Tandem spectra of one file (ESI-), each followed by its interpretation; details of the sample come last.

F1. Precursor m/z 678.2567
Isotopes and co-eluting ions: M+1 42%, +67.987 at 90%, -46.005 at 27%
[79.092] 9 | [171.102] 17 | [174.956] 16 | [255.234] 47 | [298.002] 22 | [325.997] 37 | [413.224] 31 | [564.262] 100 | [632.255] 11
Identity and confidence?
The ion is best explained as C29H36F3N9O5P-. Retention time: 169 s. Collision energy 25.

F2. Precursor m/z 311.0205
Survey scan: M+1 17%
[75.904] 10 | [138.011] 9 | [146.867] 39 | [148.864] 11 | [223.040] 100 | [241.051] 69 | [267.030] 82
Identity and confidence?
C16H7O7-; most likely C16H8O7 as [M-H]-. No structure assigned. (p = 0.97). Retention time: 46 s. Collision energy 25.
Chance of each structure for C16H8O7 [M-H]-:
  5-hydroxyanthraquinone-1,3-dicarboxylic acid, O=C(O)c1cc(C(=O)O)c2c(c1)C(=O)c1c(O)cccc1C2=O: 30%
  4-(1,3-dioxo-2-benzofuran-5-yl)phthalic acid, O=C(O)c1ccc(-c2ccc3c(c2)C(=O)OC3=O)cc1C(=O)O: 3%
  other: 67%

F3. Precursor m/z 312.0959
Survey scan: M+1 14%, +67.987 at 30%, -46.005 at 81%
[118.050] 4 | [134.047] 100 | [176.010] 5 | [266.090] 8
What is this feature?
Assigned ions: 266.090 C10H12N5O4-, 118.050 C4H8NO3-. The ion is C11H14N5O6-. Class: Purine nucleosides. (p = 1.00). Retention time: 52 s. Collision energy 25.

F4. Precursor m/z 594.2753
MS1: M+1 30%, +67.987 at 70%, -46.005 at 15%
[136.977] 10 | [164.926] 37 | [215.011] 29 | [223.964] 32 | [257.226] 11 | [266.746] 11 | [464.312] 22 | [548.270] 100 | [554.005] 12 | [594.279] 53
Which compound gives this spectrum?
No confident match or formula. Retention time: 198 s. Collision energy 25.

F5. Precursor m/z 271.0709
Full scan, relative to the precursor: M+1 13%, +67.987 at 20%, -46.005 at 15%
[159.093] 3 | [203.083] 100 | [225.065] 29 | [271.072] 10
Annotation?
The ion is C12H12N2NaO4-. Another ion of the same compound would help confirm this. (p = 0.94). Retention time: 52 s. Collision energy 25.

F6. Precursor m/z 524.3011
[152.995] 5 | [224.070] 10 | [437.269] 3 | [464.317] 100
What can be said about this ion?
The ion is C24H47NO9P-. (p = 1.00). Retention time: 127 s. Collision energy 25.

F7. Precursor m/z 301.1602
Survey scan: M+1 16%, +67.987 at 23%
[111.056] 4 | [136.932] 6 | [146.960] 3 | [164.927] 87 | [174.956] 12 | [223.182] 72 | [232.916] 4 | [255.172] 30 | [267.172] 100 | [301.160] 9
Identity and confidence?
Fragment formulas: 267.172 C14H23N2O3-, 223.182 C13H23N2O-. C14H25N2O3S-; most likely C14H26N2O3S as [M-H]-. No structure assigned. (p = 0.97). Retention time: 66 s. Collision energy 25.
Chance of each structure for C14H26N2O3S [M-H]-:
  2-[(2-octyl-1,3-thiazolidine-4-carbonyl)amino]acetic acid, CCCCCCCCC1NC(C(=O)NCC(=O)O)CS1: 10%
  other: 90%

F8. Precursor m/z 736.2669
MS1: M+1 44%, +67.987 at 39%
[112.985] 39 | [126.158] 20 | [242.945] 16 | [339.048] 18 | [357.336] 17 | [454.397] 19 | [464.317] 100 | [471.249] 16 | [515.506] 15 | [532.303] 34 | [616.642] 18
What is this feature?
Unknown. Retention time: 201 s. Collision energy 25.

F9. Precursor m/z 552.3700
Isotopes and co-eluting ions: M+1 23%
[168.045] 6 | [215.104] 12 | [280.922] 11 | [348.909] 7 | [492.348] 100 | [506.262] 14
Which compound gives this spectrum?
The ion is C27H55NO8P-. (p = 0.98). Retention time: 144 s. Collision energy 25.

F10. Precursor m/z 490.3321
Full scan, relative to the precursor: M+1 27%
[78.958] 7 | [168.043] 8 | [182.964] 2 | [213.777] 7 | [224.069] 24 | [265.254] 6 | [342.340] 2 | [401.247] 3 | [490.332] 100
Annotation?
Main product ions: 401.247 C21H38O5P-, 342.340 C21H44NO2-, 265.254 C18H33O-, 224.069 C7H15NO5P-, 168.043 C4H11NO4P-. The ion is C25H49NO6P-. Class: Glycerophospholipids. (p = 0.98). Retention time: 130 s. Collision energy 25.

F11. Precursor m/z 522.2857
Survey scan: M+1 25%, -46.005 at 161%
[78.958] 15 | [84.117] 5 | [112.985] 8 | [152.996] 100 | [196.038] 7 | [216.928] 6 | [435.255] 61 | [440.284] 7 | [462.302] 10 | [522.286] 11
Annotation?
Assigned ions: 196.038 C5H11NO5P-, 152.996 C3H6O5P-. The ion is C24H45NO9P-. Class: Glycerophospholipids. (p = 1.00). Retention time: 97 s. Collision energy 25.

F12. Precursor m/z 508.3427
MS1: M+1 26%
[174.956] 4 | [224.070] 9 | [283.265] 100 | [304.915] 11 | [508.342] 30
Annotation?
Peaks explained: 283.265 C18H35O2-, 224.070 C7H15NO5P-. The ion is C25H51NO7P-. (p = 1.00). Retention time: 163 s. Collision energy 25.

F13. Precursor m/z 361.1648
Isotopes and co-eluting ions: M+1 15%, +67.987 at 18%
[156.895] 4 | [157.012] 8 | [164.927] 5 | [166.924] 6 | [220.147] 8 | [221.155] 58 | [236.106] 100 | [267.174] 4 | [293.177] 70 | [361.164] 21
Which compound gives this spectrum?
C18H26NaO6-; most likely C17H26O4 as [M-H+HCOONa]-. No structure assigned. Another ion of the same compound would help confirm this. (p = 0.90). Retention time: 67 s. Collision energy 25.

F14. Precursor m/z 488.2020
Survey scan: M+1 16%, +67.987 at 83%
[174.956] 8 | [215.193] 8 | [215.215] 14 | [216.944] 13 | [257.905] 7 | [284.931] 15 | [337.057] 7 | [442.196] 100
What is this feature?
No confident match or formula. Retention time: 149 s. Collision energy 25.

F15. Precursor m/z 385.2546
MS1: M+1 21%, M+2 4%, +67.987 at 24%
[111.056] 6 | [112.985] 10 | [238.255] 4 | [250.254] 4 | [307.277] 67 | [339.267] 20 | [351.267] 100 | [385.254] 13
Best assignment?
The ion is C20H37N2O3S-. (p = 0.97). Retention time: 156 s. Collision energy 25.

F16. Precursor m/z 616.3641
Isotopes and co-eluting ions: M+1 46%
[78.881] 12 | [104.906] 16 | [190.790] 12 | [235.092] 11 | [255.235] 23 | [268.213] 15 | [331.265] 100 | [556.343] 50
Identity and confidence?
Fragments: 556.343 C29H51NO7P-, 331.265 C22H35O2-. LPC 22:4, C30H54NO7P, [M+HCOO]-; lysophosphatidylcholine by its class-specific fragments. Retention time: 114 s. Collision energy 25.

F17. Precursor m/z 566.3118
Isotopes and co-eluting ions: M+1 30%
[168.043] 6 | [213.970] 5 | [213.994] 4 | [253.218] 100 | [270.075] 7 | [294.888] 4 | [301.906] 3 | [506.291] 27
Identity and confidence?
Main product ions: 506.291 C24H45NO8P-, 270.075 C8H17NO7P-, 253.218 C16H29O2-. C26H49NO10P-; most likely C25H48NO8P as [M+HCOO]-. No structure assigned. Class: Glycerophospholipids. (p = 0.98). Retention time: 85 s. Collision energy 25.
Chance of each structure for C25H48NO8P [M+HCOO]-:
  CCCCCCC=CCCCCCCCC(=O)OCC(COP(=O)([O-])OCC[N+](C)(C)C)OC=O (in silico): 5%
  CCCCCCC=CCCCCCCCC(=O)OC(COC=O)COP(=O)([O-])OCC[N+](C)(C)C (in silico): 5%
  other: 90%

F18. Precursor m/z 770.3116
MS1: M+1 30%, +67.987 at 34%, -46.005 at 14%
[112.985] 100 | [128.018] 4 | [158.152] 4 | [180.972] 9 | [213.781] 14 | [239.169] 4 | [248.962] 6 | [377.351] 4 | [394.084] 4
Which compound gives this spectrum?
No confident match or formula. Retention time: 117 s. Collision energy 25.

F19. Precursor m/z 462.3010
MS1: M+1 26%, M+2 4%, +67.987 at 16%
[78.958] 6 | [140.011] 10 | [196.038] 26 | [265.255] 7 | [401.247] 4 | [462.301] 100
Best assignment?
The ion is C23H45NO6P-. (p = 0.99). Retention time: 140 s. Collision energy 25.

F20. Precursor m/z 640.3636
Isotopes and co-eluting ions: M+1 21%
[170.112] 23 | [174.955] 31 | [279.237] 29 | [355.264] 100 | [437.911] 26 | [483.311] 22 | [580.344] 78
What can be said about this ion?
Fragments: 580.344 C31H51NO7P-, 483.311 C23H48O8P-, 355.264 C24H35O2-. [M+HCOO]- of LPC 24:6, C32H54NO7P (rule-based lipid annotation). The chain is known only by its carbons and double bonds. Retention time: 103 s. Collision energy 25.

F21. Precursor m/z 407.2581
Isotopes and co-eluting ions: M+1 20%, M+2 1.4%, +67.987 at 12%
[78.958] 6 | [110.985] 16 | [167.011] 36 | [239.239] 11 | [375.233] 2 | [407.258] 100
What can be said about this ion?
The ion is C20H40O6P-. (p = 0.95). Retention time: 128 s. Collision energy 25.

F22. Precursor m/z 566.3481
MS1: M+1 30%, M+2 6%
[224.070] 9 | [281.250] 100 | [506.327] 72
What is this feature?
Lipid: LPC 18:1 (C26H52NO7P, [M+HCOO]-). Retention time: 119 s. Collision energy 25.

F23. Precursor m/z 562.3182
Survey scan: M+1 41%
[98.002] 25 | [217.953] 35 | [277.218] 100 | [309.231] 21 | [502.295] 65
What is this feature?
Fragment formulas: 502.295 C25H45NO7P-, 277.218 C18H29O2-. Level 3: LPC 18:3 | C26H48NO7P | [M+HCOO]-. The chain is known only by its carbons and double bonds. Retention time: 82 s. Collision energy 25.

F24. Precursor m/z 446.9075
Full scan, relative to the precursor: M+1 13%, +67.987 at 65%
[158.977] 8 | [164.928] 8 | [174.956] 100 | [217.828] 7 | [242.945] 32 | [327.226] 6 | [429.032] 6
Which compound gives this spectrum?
No confident match or formula. Retention time: 63 s. Collision energy 25.

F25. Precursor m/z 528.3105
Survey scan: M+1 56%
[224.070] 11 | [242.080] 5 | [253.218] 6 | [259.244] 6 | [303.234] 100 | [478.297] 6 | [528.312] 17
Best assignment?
C27H47NO7P-; most likely C27H48NO7P as [M-H]-. No structure assigned. Class: Glycerophospholipids. (p = 0.98). Retention time: 89 s. Collision energy 25.

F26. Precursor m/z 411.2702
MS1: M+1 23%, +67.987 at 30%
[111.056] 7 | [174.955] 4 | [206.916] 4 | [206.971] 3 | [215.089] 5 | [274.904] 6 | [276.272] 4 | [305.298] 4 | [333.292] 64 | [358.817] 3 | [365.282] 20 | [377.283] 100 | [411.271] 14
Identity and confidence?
C22H39N2O3S-; most likely C22H40N2O3S as [M-H]-. No structure assigned. (p = 0.91). Retention time: 161 s. Collision energy 25.

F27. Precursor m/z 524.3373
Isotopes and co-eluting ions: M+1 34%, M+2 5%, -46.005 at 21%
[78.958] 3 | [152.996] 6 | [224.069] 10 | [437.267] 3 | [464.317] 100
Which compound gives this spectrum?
The ion is C25H51NO8P-. (p = 0.99). Retention time: 124 s. Collision energy 25.

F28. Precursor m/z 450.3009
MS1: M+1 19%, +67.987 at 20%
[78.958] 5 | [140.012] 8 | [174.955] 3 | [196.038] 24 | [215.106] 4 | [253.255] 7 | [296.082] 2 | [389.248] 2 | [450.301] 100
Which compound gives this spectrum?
Fragment formulas: 253.255 C17H33O-, 215.106 C7H20O5P-, 196.038 C5H11NO5P-, 140.012 C2H7NO4P-. The ion is C22H45NO6P-. (p = 1.00). Retention time: 165 s. Collision energy 25.

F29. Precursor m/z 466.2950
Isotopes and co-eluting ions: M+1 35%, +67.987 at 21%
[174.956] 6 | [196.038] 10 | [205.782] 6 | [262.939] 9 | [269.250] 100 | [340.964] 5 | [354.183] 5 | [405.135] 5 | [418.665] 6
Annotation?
Main product ions: 269.250 C17H33O2-, 196.038 C5H11NO5P-. [M-H]- of LPE 17:0, C22H46NO7P (rule-based lipid annotation). Retention time: 140 s. Collision energy 25.

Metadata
Sample origin: Homo sapiens
Acquired on: ABI Sciex 6600 TripleTOF
Study design: Untargeted metabolomics of wild-type and circLARP2-deficient (CRISPR knockout) PLC hepatocellular carcinoma cells. The study asks how loss of this circular RNA changes cellular metabolism and lipid content.
Preparation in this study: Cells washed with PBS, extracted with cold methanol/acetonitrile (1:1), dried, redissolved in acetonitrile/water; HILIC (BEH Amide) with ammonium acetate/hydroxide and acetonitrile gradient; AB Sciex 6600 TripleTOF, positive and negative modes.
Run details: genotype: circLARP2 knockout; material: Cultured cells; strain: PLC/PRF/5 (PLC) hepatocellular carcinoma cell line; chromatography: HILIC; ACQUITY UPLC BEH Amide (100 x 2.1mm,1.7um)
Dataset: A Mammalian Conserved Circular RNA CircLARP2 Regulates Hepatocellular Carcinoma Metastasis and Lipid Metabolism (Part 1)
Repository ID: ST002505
